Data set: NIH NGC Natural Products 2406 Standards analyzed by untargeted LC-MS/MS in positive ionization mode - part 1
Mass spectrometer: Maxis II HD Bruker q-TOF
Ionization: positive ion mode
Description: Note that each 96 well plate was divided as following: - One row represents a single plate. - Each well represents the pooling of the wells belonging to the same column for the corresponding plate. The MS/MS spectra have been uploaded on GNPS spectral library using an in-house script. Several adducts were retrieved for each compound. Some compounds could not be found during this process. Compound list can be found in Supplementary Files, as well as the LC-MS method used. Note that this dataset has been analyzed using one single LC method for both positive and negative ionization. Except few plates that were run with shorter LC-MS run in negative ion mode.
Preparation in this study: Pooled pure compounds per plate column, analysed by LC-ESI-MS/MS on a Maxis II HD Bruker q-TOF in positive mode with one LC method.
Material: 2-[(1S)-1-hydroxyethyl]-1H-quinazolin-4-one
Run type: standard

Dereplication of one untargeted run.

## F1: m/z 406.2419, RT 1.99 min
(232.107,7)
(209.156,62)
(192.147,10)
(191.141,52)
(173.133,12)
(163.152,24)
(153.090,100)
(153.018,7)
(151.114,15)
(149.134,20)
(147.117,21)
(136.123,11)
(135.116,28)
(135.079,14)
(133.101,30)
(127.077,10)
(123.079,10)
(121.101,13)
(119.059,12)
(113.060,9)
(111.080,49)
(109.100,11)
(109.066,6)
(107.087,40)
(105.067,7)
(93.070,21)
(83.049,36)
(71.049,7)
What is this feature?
Ion C19H36NO8+, likely [M+NH4]+ of C19H32O8; structure open.
Peak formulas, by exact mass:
173.133 C13H17+
153.090 C9H13O2+
153.018 C7H5O4+
149.134 C11H17+
147.117 C11H15+
135.116 C10H15+
135.079 C9H11O+
133.101 C10H13+
127.077 C7H11O2+
123.079 C8H11O+
121.101 C9H13+
113.060 C6H9O2+
111.080 C7H11O+
109.100 C8H13+
109.066 C7H9O+
107.087 C8H11+
93.070 C7H9+
83.049 C5H7O+
71.049 C4H7O+

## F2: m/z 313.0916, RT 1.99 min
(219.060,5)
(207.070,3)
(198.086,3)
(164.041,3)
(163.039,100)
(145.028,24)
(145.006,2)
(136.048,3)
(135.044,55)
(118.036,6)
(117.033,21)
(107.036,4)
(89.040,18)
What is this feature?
Ion C14H17O8+, likely [M+H]+ of C14H16O8; structure open.
Peak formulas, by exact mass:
163.039 C9H7O3+
145.028 C9H5O2+
135.044 C8H7O2+
117.033 C8H5O+
89.040 C7H5+

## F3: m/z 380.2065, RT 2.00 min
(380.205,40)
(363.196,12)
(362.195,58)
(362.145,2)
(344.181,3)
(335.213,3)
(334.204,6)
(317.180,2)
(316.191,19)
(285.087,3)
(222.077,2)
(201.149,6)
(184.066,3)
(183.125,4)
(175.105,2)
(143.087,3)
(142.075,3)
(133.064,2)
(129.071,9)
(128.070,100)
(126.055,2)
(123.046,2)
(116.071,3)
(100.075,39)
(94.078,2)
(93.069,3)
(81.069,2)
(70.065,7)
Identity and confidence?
Ion C20H30NO6+, likely [M+H]+ of C20H29NO6; structure open. Class: Prenol lipids.
Peak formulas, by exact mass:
380.205 C20H30NO6+ (precursor)
362.195 C20H28NO5+ (loss of H2O)
334.204 C19H28NO4+ (loss of CH2O2)
316.191 C19H26NO3+ (loss of CH2O2 + H2O)
201.149 C11H21O3+
128.070 C6H10NO2+
100.075 C5H10NO+
70.065 C4H8N+
Structure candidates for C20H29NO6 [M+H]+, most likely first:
CC1=CCCC(CO)=CC(O)C2C(C1)OC(=O)C2CN1CCCC1C(=O)O, p=18%
CC1=CCCC2(C)OC2C2OC(=O)C(CN3CCCC3C(=O)O)C2CC1O, p=10%
something else, p=72%

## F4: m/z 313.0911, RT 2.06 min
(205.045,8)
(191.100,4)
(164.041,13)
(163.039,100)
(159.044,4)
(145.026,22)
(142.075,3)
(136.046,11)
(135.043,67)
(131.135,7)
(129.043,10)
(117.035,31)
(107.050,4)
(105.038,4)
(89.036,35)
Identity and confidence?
Ion C14H17O8+, likely [M+H]+ of C14H16O8; structure open.
Peak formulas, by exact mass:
163.039 C9H7O3+
135.043 C8H7O2+
117.035 C8H5O+
107.050 C7H7O+

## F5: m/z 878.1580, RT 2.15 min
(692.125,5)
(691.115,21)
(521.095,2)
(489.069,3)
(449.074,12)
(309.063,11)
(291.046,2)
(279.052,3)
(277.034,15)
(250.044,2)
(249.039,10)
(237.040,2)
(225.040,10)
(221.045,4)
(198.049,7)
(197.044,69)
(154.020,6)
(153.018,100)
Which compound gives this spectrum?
[M+NH4]+ of C37H32O24: COC(=O)Cc1c(C(=O)OC2C(OC(=O)c3cc(O)c(O)c(O)c3)OC(COC(=O)c3cc(O)c(O)c(O)c3)C(O)C2OC(=O)c2cc(O)c(O)c(O)c2)cc(O)c(O)c1O, or an isomer much like it. Class: Tannins.
Peak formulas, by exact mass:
309.063 C14H13O8+
277.034 C13H9O7+
249.039 C12H9O6+
225.040 C10H9O6+
197.044 C9H9O5+
153.018 C7H5O4+
Structure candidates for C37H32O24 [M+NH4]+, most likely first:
COC(=O)Cc1c(C(=O)OC2C(OC(=O)c3cc(O)c(O)c(O)c3)OC(COC(=O)c3cc(O)c(O)c(O)c3)C(O)C2OC(=O)c2cc(O)c(O)c(O)c2)cc(O)c(O)c1O, p=100%
something else, p=0%
